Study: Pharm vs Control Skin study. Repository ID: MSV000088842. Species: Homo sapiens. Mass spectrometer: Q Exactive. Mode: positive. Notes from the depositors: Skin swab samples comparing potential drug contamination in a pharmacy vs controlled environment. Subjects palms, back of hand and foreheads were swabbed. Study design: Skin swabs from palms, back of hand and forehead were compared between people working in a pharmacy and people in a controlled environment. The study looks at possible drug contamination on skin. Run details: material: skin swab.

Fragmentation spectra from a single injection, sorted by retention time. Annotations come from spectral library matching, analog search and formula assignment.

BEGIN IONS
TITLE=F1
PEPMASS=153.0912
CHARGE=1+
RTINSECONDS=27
55.0183 3
56.9652 3
65.0391 4 C5H5+ (loss of C4H8O2)
67.0547 5 C5H7+ (loss of C4H6O2)
69.0338 3
71.0495 3
79.0544 10 C6H7+ (loss of C3H6O2)
81.0701 8 C6H9+ (loss of C3H4O2)
82.0655 4
83.0493 5 C5H7O+ (loss of C4H6O)
91.0543 4
93.0337 5 C6H5O+ (loss of C3H8O)
93.0700 12 C7H9+ (loss of C2H4O2)
95.0493 100 C6H7O+ (loss of C3H6O)
97.0284 3
97.0648 6 C6H9O+ (loss of C3H4O)
107.0493 11 C7H7O+ (loss of C2H6O)
107.0856 8 C8H11+ (loss of CH2O2)
109.0649 12 C7H9O+ (loss of C2H4O)
111.0443 27 C6H7O2+ (loss of C3H6)
111.0806 43 C7H11O+ (loss of C2H2O)
121.0398 8
125.0600 17 C7H9O2+ (loss of C2H4)
125.0706 4
125.0965 3
135.0444 3
135.0804 7 C9H11O+ (loss of H2O)
153.0923 11 C9H13O2+ (precursor)
END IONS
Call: Ion formula C9H13O2+; adduct and structure open. May be an in-source fragment. (p = 1.00)

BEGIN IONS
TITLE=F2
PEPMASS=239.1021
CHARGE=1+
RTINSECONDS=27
72.9778 4
83.0495 5
121.0399 19
121.0641 5
123.0448 9 C7H7O2+ (loss of C4H8N2O2)
123.1168 5
127.0060 4
136.0760 100 C8H10NO+ (loss of C3H5NO3)
139.0502 6
147.0445 5 C9H7O2+ (loss of C2H8N2O2)
163.0759 6
164.0694 5
165.0551 40 C9H9O3+ (loss of C2H6N2O)
182.0813 44 C9H12NO3+ (loss of C2H3NO)
192.8861 5
193.0970 30 C10H13N2O2+ (loss of CH2O2)
196.7938 5
221.0930 71
239.1053 71 C11H15N2O4+ (precursor)
END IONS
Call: Tentative: Gly-Tyr (C11H14N2O4, [M+H]+), NCC(O)=NC(Cc1ccc(O)cc1)C(=O)O, or a close isomer. Belongs to Carboxylic acids and derivatives.

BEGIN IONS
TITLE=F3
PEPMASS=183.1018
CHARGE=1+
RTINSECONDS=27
67.0546 14 C5H7+ (loss of C5H8O3)
71.0497 13 C4H7O+ (loss of C6H8O2)
72.0813 9
81.0702 12 C6H9+ (loss of C4H6O3)
83.0493 14 C5H7O+ (loss of C5H8O2)
85.0287 12 C4H5O2+ (loss of C6H10O)
93.0701 19 C7H9+ (loss of C3H6O3)
95.0493 100 C6H7O+ (loss of C4H8O2)
95.0855 38 C7H11+ (loss of C3H4O3)
97.0651 22 C6H9O+ (loss of C4H6O2)
99.0444 20 C5H7O2+ (loss of C5H8O)
109.0649 27 C7H9O+ (loss of C3H6O2)
109.1015 11 C8H13+ (loss of C2H2O3)
111.0803 18 C7H11O+ (loss of C3H4O2)
113.9636 17
119.0860 21 C9H11+ (loss of CH2O2 + H2O)
123.0442 81 C7H7O2+ (loss of C3H8O)
123.0806 71
125.0599 34 C7H9O2+ (loss of C3H6O)
133.0284 12
137.0602 30 C8H9O2+ (loss of C2H6O)
137.0792 12
137.0963 33 C9H13O+ (loss of CH2O2)
140.0471 19 C7H8O3+•
147.0808 21 C10H11O+ (loss of 2 H2O)
155.0705 29 C8H11O3+ (loss of C2H4)
165.0914 48 C10H13O2+ (loss of H2O)
183.1010 24 C10H15O3+ (precursor)
END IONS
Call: Ion formula C10H15O3+; adduct and structure open. (p = 1.00)

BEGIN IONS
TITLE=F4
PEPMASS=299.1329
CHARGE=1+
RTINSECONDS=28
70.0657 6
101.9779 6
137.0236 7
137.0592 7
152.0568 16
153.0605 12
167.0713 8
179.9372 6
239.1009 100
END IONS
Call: No annotation.

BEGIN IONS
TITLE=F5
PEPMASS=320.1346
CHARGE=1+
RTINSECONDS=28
70.0657 8
85.0286 25 C4H5O2+
86.0966 6
97.0286 9 C5H5O2+
109.0287 43 C6H5O2+
127.0393 9 C6H7O3+ (loss of C7H15NO5)
141.0548 100 C7H9O3+ (loss of C6H13NO5)
145.0493 6 C6H9O4+ (loss of C7H13NO4)
207.0630 4
244.1963 4
END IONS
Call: Ion formula C13H22NO8+; adduct and structure open. Class: Organooxygen compounds. (p = 1.00)

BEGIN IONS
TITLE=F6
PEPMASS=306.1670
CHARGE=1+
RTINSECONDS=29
60.0449 59 C2H6NO+
73.0233 6
74.0606 6 C3H8NO+
84.0447 19 C4H6NO+
86.0966 83 C5H12N+
101.0712 12 C4H9N2O+
101.8900 5
102.0550 54 C4H8NO2+
109.0645 5 C7H9O+ (loss of C5H15N3O5)
129.0661 47 C5H9N2O2+ (loss of C7H15NO4)
132.1021 64 C6H14NO2+ (loss of C6H10N2O4)
138.1282 5 C9H16N+ (loss of C3H8N2O6)
147.0766 100 C5H11N2O3+ (loss of C7H13NO3)
155.1191 6 C8H15N2O+ (loss of C4H9NO5)
157.0613 7 C6H9N2O3+ (loss of C6H15NO3)
173.1294 22 C8H17N2O2+ (loss of C4H7NO4)
175.0715 94 C6H11N2O4+ (loss of C6H13NO2)
183.1136 7 C9H15N2O2+ (loss of C3H9NO4)
201.1232 10 C9H17N2O3+ (loss of C3H7NO3)
219.1348 31 C9H19N2O4+ (loss of C3H5NO2)
288.1569 13
END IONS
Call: Likely formula C12H23N3O6 ([M+H]+, ion C12H24N3O6+). Class: Polypeptides. (p = 1.00).
Chance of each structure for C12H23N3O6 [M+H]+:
Ser-Ser-Leu, CC(C)CC(NC(=O)C(CO)NC(=O)C(N)CO)C(=O)O 49%
Ser-Ser-Ile, CCC(C)C(NC(=O)C(CO)NC(=O)C(N)CO)C(=O)O 10%
something else 41%

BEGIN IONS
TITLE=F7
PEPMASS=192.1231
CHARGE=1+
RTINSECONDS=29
51.0519 4
66.8996 4
69.0704 11 C5H9+ (loss of C3H9NO4)
77.9482 5
83.0858 6 C6H11+ (loss of C2H7NO4)
85.0644 5 C5H9O+ (loss of C3H9NO3)
86.0603 7
86.0966 11
97.0647 30 C6H9O+ (loss of C2H9NO3)
99.0440 18 C5H7O2+ (loss of C3H11NO2)
101.0597 8 C5H9O2+ (loss of C3H9NO2)
111.0806 25 C7H11O+ (loss of CH7NO3)
115.0755 33 C6H11O2+ (loss of C2H7NO2)
120.0811 7
127.0756 7 C7H11O2+ (loss of CH7NO2)
129.0544 33 C6H9O3+ (loss of C2H9NO)
129.0913 8 C7H13O2+ (loss of CH5NO2)
139.0756 73 C8H11O2+ (loss of 2 H2O + NH3)
146.0967 36
157.0863 100 C8H13O3+ (loss of H2O + NH3)
172.8561 6
175.0961 14 C8H15O4+ (loss of NH3)
END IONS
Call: Likely formula C8H14O4 ([M+NH4]+, ion C8H18NO4+). (p = 0.98).
Chance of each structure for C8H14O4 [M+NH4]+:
Suberic acid, O=C(O)CCCCCCC(=O)O 36%
something else 64%

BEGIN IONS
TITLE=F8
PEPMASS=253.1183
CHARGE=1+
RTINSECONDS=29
69.0702 6 C5H9+ (loss of C7H8N2O4)
73.0653 6 C4H9O+ (loss of C8H8N2O3)
79.0546 1
97.0649 16 C6H9O+ (loss of C6H8N2O3)
103.0392 1
115.0756 2 C6H11O2+ (loss of C6H6N2O2)
121.0396 8 C6H5N2O+ (loss of C6H12O3)
139.0504 50 C6H7N2O2+ (loss of C6H10O2)
150.0910 1
155.0703 1
177.0664 4 C9H9N2O2+ (loss of C3H8O2)
192.0887 1
217.0611 2
235.0722 18
235.1074 7 C12H15N2O3+ (loss of H2O)
253.1185 100 C12H17N2O4+ (precursor)
END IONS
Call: Likely formula C12H16N2O4 ([M+H]+, ion C12H17N2O4+). (p = 0.95)

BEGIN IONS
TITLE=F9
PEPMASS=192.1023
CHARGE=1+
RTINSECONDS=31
86.0602 1 C4H8NO+ (loss of C7H6O)
87.0441 2 C4H7O2+ (loss of C7H7N)
97.0650 2 C6H9O+ (loss of C5H5NO)
99.0442 5 C5H7O2+ (loss of C6H7N)
105.0703 1 C8H9+ (loss of C3H5NO2)
110.0709 1
111.0807 3 C7H11O+ (loss of C4H3NO)
115.0754 3 C6H11O2+ (loss of C5H3N)
120.0816 2 C8H10N+ (loss of C3H4O2)
127.0759 1 C7H11O2+ (loss of C4H3N)
129.0550 2
139.0755 6 C8H11O2+ (loss of C3H3N)
146.0969 5 C10H12N+ (loss of CH2O2)
148.0761 2 C9H10NO+ (loss of C2H4O)
149.0838 33 C9H11NO+•
153.8909 1
157.0861 13
164.1071 2 C10H14NO+ (loss of CO)
169.9221 1
174.0910 3 C11H12NO+ (loss of H2O)
177.0787 3
192.1021 100 C11H14NO2+ (precursor)
END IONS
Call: Ion formula C11H14NO2+; adduct and structure open. (p = 0.98)

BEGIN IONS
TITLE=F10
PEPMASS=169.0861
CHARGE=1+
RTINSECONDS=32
67.0547 12 C5H7+ (loss of C4H6O3)
69.0339 9 C4H5O+ (loss of C5H8O2)
70.0656 8
71.0495 10 C4H7O+ (loss of C5H6O2)
79.0546 16 C6H7+ (loss of C3H6O3)
81.0338 8 C5H5O+ (loss of C4H8O2)
81.0702 49 C6H9+ (loss of C3H4O3)
85.0653 8 C5H9O+ (loss of C4H4O2)
95.0493 28 C6H7O+ (loss of C3H6O2)
95.0858 40 C7H11+ (loss of C2H2O3)
97.0650 20 C6H9O+ (loss of C3H4O2)
99.0443 10 C5H7O2+ (loss of C4H6O)
105.0700 18 C8H9+ (loss of CH2O2 + H2O)
109.0286 21 C6H5O2+ (loss of C3H8O)
109.0650 100 C7H9O+ (loss of C2H4O2)
111.0442 43 C6H7O2+ (loss of C3H6O)
111.0807 8 C7H11O+ (loss of C2H2O2)
123.0442 53 C7H7O2+ (loss of C2H6O)
123.0805 69
125.0600 21 C7H9O2+ (loss of C2H4O)
127.0757 13 C7H11O2+ (loss of C2H2O)
133.0285 21
133.0650 8 C9H9O+ (loss of 2 H2O)
141.0549 54 C7H9O3+ (loss of C2H4)
141.0914 44 C8H13O2+ (loss of CO)
151.0395 27
151.0757 32 C9H11O2+ (loss of H2O)
169.0856 17 C9H13O3+ (precursor)
END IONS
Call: Ion formula C9H13O3+; adduct and structure open. (p = 1.00)

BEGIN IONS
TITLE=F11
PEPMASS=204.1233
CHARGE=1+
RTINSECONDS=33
60.0449 6
71.0496 3
79.0546 3
81.0702 42 C6H9+ (loss of C3H9NO4)
86.0601 4
95.0857 9 C7H11+ (loss of C2H7NO4)
97.0651 4
98.0678 2
99.0443 5 C5H7O2+ (loss of C4H11NO2)
99.0805 15 C6H11O+ (loss of C3H7NO3)
109.0650 39 C7H9O+ (loss of C2H9NO3)
111.0440 5 C6H7O2+ (loss of C3H11NO2)
113.0955 2
114.0546 5
123.0442 3
123.0805 18
127.0756 26 C7H11O2+ (loss of C2H7NO2)
133.1056 5
139.0784 2
141.0912 100 C8H13O2+ (loss of CH5NO2)
151.0751 13 C9H11O2+ (loss of 2 H2O + NH3)
158.1180 6 C8H16NO2+ (loss of CH2O2)
169.0861 75 C9H13O3+ (loss of H2O + NH3)
187.0968 35 C9H15O4+ (loss of NH3)
END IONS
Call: Ion formula C9H18NO4+; adduct and structure open. (p = 1.00)

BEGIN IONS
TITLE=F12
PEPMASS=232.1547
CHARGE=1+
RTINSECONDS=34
70.0654 7 C4H8N+ (loss of C7H14O4)
85.0287 51 C4H5O2+ (loss of C7H17NO2)
85.0650 9 C5H9O+ (loss of C6H13NO3)
86.0240 31 C3H4NO2+ (loss of C8H18O2)
86.0968 23 C5H12N+ (loss of C6H10O4)
87.1004 8
94.0654 21 C6H8N+ (loss of C5H14O4)
95.0607 10
99.0442 13 C5H7O2+ (loss of C6H15NO2)
102.0550 9 C4H8NO2+ (loss of C7H14O2)
103.0979 6
109.0647 9 C7H9O+ (loss of C4H13NO3)
132.0293 100 C4H6NO4+ (loss of C7H16)
137.0601 13 C8H9O2+ (loss of C3H13NO2)
139.0388 7
151.0759 9 C9H11O2+ (loss of C2H11NO2)
152.0708 7 C8H10NO2+ (loss of C3H12O2)
155.0709 13 C8H11O3+ (loss of C3H11NO)
157.0504 15
169.0868 7 C9H13O3+ (loss of C2H9NO)
173.0809 11 C8H13O4+ (loss of C3H9N)
179.0710 16
186.1129 11 C9H16NO3+ (loss of C2H6O)
188.1177 36
197.0812 20
215.0922 16
222.1217 7
232.1557 21 C11H22NO4+ (precursor)
END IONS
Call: Ion formula C11H22NO4+; adduct and structure open. (p = 0.94)
